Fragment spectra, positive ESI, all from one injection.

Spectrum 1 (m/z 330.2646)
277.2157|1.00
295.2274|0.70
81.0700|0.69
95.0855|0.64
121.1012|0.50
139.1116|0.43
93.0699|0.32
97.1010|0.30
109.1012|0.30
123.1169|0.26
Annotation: Composition C18H36NO4+; not identified further. Retention time: 11.7 min.
Peak assignments: 81.0700 = C6H9+; 93.0699 = C7H9+; 95.0855 = C7H11+; 97.1010 = C7H13+; 109.1012 = C8H13+; 121.1012 = C9H13+; 123.1169 = C9H15+; 139.1116 = C9H15O+; 277.2157 = C18H29O2+ loss of 2 H2O + NH3; 295.2274 = C18H31O3+ loss of H2O + NH3

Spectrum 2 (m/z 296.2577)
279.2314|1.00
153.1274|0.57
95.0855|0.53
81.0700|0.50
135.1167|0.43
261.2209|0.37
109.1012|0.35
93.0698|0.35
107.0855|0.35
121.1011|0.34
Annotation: Composition C18H34NO2+; not identified further. Retention time: 11.8 min.
Peak assignments: 81.0700 = C6H9+; 93.0698 = C7H9+; 95.0855 = C7H11+; 107.0855 = C8H11+; 109.1012 = C8H13+; 121.1011 = C9H13+; 135.1167 = C10H15+; 153.1274 = C10H17O+; 261.2209 = C18H29O+ loss of H2O + NH3; 279.2314 = C18H31O2+ loss of NH3

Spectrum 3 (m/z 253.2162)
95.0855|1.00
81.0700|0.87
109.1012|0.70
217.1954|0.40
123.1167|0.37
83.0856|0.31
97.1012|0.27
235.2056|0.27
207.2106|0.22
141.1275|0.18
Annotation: Level 3: related to FA 20:2, with -C4H8 (-56.0626 Da). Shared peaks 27, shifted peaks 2. Formula C16H28O2, [M+H]+. Suggests C4H8 fewer (shorter chain). The scaffold is a hypothesis. Retention time: 11.9 min.
Peak assignments: 81.0700 = C6H9+; 83.0856 = C6H11+; 95.0855 = C7H11+; 97.1012 = C7H13+; 109.1012 = C8H13+; 123.1167 = C9H15+; 217.1954 = C16H25+ loss of 2 H2O; 235.2056 = C16H27O+ loss of H2O

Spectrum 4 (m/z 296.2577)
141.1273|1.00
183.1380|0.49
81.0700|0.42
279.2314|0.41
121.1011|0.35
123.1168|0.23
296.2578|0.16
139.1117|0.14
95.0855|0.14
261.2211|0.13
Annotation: Composition C18H34NO2+; not identified further. Retention time: 11.7 min.
Peak assignments: 81.0700 = C6H9+; 95.0855 = C7H11+; 121.1011 = C9H13+; 123.1168 = C9H15+; 139.1117 = C9H15O+; 141.1273 = C9H17O+; 183.1380 = C11H19O2+; 261.2211 = C18H29O+ loss of H2O + NH3; 279.2314 = C18H31O2+ loss of NH3; 296.2578 = C18H34NO2+ precursor

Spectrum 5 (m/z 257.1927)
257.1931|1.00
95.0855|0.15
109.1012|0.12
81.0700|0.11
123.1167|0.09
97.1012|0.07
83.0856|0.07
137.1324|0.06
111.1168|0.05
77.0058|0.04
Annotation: Ion C15H29OS+, likely [M+H]+ of C15H28OS; structure open. Retention time: 11.8 min.
Peak assignments: 77.0058 = C2H5OS+; 81.0700 = C6H9+; 83.0856 = C6H11+; 95.0855 = C7H11+; 97.1012 = C7H13+; 109.1012 = C8H13+; 111.1168 = C8H15+; 123.1167 = C9H15+; 137.1324 = C10H17+; 257.1931 = C15H29OS+ precursor

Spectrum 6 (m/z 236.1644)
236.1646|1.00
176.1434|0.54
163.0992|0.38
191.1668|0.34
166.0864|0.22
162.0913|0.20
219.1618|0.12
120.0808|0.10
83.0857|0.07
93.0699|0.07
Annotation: Ion C14H22NO2+, likely [M+H]+ of C14H21NO2; structure open. Retention time: 12.0 min.
Peak assignments: 83.0857 = C6H11+; 93.0699 = C7H9+; 120.0808 = C8H10N+; 162.0913 = C10H12NO+ loss of C4H10O; 163.0992 = C10H13NO+•; 166.0864 = C9H12NO2+ loss of C5H10; 176.1434 = C12H18N+ loss of C2H4O2; 191.1668 = C13H21N+•; 219.1618 = C14H21NO+•; 236.1646 = C14H22NO2+ precursor

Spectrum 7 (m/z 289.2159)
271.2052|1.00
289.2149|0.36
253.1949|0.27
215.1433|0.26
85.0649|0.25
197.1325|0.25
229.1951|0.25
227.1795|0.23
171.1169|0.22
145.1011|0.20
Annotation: Composition C19H29O2+; not identified further. Retention time: 11.9 min.
Peak assignments: 85.0649 = C5H9O+; 145.1011 = C11H13+; 171.1169 = C13H15+; 215.1433 = C15H19O+ loss of C4H10O; 227.1795 = C17H23+ loss of C2H6O2; 229.1951 = C17H25+ loss of C2H4O2; 253.1949 = C19H25+ loss of 2 H2O; 271.2052 = C19H27O+ loss of H2O; 289.2149 = C19H29O2+ precursor

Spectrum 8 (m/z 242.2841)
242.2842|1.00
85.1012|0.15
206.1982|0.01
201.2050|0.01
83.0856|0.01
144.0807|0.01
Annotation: Composition C16H36N+; not identified further. Class: Organonitrogen compounds. Retention time: 11.9 min.
Peak assignments: 83.0856 = C6H11+; 85.1012 = C6H13+; 242.2842 = C16H36N+ precursor

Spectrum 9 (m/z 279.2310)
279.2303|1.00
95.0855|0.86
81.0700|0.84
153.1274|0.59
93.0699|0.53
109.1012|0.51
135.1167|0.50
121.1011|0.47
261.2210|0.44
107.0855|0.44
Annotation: Composition C18H31O2+; not identified further. Class: Fatty Acyls. Retention time: 11.8 min.
Peak assignments: 81.0700 = C6H9+; 93.0699 = C7H9+; 95.0855 = C7H11+; 107.0855 = C8H11+; 109.1012 = C8H13+; 121.1011 = C9H13+; 135.1167 = C10H15+; 153.1274 = C10H17O+; 261.2210 = C18H29O+ loss of H2O; 279.2303 = C18H31O2+ precursor

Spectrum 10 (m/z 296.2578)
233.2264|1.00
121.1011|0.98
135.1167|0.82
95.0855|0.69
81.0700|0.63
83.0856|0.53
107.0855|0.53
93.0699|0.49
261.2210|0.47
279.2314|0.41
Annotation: Composition C18H34NO2+; not identified further. Retention time: 11.9 min.
Peak assignments: 81.0700 = C6H9+; 83.0856 = C6H11+; 93.0699 = C7H9+; 95.0855 = C7H11+; 107.0855 = C8H11+; 121.1011 = C9H13+; 135.1167 = C10H15+; 233.2264 = C17H29+ loss of CH5NO2; 261.2210 = C18H29O+ loss of H2O + NH3; 279.2314 = C18H31O2+ loss of NH3

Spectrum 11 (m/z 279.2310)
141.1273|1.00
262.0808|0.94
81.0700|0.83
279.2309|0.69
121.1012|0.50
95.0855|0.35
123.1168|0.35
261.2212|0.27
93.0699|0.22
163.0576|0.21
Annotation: Composition C18H31O2+; not identified further. Retention time: 11.7 min.
Peak assignments: 81.0700 = C6H9+; 93.0699 = C7H9+; 95.0855 = C7H11+; 121.1012 = C9H13+; 123.1168 = C9H15+; 141.1273 = C9H17O+; 261.2212 = C18H29O+ loss of H2O; 279.2309 = C18H31O2+ precursor

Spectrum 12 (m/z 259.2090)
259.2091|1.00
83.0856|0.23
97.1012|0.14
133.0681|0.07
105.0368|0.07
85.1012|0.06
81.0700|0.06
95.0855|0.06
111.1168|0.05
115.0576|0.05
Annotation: Ion C15H31OS+, likely [M+H]+ of C15H30OS; structure open. Retention time: 12.0 min.
Peak assignments: 81.0700 = C6H9+; 83.0856 = C6H11+; 85.1012 = C6H13+; 95.0855 = C7H11+; 97.1012 = C7H13+; 105.0368 = C4H9OS+; 111.1168 = C8H15+; 115.0576 = C6H11S+; 133.0681 = C6H13OS+; 259.2091 = C15H31OS+ precursor
